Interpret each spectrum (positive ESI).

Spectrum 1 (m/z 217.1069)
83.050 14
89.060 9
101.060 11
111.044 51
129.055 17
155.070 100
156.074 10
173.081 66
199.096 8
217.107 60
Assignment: The ion is C10H17O5+. Possibly formed in the source. Observed at 0.0 min.

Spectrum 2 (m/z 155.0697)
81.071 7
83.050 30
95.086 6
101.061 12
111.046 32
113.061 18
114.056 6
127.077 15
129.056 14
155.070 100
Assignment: The ion is C8H11O3+. Possibly formed in the source. Observed at 0.1 min.

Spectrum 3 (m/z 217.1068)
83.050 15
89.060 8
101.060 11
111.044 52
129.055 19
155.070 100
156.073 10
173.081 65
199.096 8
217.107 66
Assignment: The ion is C10H17O5+. Observed at 0.1 min.

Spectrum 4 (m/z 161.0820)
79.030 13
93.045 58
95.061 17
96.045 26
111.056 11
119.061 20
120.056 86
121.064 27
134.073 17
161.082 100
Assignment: The ion is C8H9N4+. Observed at 0.1 min.

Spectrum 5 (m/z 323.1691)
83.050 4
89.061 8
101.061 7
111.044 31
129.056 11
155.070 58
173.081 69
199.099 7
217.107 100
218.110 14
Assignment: The ion is C14H27O8+. Class: Fatty Acyls. Observed at 0.2 min.

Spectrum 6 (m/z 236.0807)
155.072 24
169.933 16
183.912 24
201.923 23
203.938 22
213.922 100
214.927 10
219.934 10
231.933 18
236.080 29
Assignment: Not annotated. Observed at 0.2 min.

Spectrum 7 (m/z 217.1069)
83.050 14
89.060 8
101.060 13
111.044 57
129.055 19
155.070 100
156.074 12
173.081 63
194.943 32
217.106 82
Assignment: The ion is C10H17O5+. Observed at 0.2 min.

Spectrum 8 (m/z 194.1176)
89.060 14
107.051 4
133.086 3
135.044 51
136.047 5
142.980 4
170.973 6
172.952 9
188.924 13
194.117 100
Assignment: The ion is C11H16NO2+. Observed at 0.3 min.

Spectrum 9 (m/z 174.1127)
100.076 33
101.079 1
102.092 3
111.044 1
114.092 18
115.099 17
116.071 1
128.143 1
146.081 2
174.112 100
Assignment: The ion is C8H16NO3+. Observed at 0.3 min.

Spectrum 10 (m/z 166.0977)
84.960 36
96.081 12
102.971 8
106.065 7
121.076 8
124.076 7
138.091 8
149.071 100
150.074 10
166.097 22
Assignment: Ion C8H12N3O+, likely [M+H]+ of C8H11N3O; structure open. Observed at 0.3 min.
Candidates for C8H11N3O [M+H]+, with the chance of each: 0.17 (3-amino-4-methylphenyl)urea, Cc1ccc(NC(N)=O)cc1N; 0.03 (5-amino-2-methylphenyl)urea, Cc1ccc(N)cc1NC(N)=O; 0.80 none of these

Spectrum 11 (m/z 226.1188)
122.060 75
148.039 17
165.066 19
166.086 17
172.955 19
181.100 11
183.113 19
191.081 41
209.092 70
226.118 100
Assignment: Level 4: C10H15N3O3 | [M+H]+. Observed at 0.3 min.

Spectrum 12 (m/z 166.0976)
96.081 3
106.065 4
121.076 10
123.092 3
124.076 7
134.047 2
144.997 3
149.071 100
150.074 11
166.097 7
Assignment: Ion C8H12N3O+, likely [M+H]+ of C8H11N3O; structure open. Observed at 0.4 min.
Candidates for C8H11N3O [M+H]+, with the chance of each: 0.25 (3-amino-4-methylphenyl)urea, Cc1ccc(NC(N)=O)cc1N; 0.11 (5-amino-2-methylphenyl)urea, Cc1ccc(N)cc1NC(N)=O; 0.03 (3-amino-2-methylphenyl)urea, Cc1c(N)cccc1NC(N)=O; 0.61 none of these

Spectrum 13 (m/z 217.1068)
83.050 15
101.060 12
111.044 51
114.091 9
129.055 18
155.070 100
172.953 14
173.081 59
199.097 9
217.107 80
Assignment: The ion is C10H17O5+. Observed at 0.5 min.

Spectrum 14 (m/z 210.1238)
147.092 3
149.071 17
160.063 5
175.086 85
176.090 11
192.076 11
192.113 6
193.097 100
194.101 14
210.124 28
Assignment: Ion C10H16N3O2+, likely [M+H]+ of C10H15N3O2; structure open. Class: Benzene and substituted derivatives. Observed at 0.6 min.

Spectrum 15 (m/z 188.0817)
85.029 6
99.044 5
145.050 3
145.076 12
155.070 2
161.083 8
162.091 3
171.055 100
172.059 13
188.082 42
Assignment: Ion C10H10N3O+, likely [M+H]+ of C10H9N3O; structure open. Observed at 0.6 min.

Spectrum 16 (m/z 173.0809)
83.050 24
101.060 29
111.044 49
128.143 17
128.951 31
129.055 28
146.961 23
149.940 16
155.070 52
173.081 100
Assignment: The ion is C8H13O4+. Possibly formed in the source. Observed at 0.7 min.

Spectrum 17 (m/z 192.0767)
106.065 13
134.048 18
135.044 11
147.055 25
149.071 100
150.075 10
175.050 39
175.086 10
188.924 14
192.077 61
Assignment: The ion is C9H10N3O2+. Observed at 0.7 min.

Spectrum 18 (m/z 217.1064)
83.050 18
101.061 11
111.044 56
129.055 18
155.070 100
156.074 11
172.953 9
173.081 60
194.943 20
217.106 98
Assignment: The ion is C10H17O5+. Observed at 0.7 min.

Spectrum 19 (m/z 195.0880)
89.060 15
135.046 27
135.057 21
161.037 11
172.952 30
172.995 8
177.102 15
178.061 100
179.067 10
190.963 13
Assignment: The ion is C8H11N4O2+. Observed at 0.7 min.

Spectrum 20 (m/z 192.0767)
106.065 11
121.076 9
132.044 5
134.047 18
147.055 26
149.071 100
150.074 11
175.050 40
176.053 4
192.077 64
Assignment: The ion is C9H10N3O2+. Observed at 0.8 min.

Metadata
Sample origin: Homo sapiens
Mass spectrometer: Q Exactive
Preparation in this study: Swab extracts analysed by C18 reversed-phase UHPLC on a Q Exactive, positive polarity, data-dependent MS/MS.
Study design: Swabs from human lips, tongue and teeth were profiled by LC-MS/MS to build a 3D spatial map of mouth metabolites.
Material: mouth swab
Method: C18 RP-UHPLC, Q Exactive, positive mode
Dataset: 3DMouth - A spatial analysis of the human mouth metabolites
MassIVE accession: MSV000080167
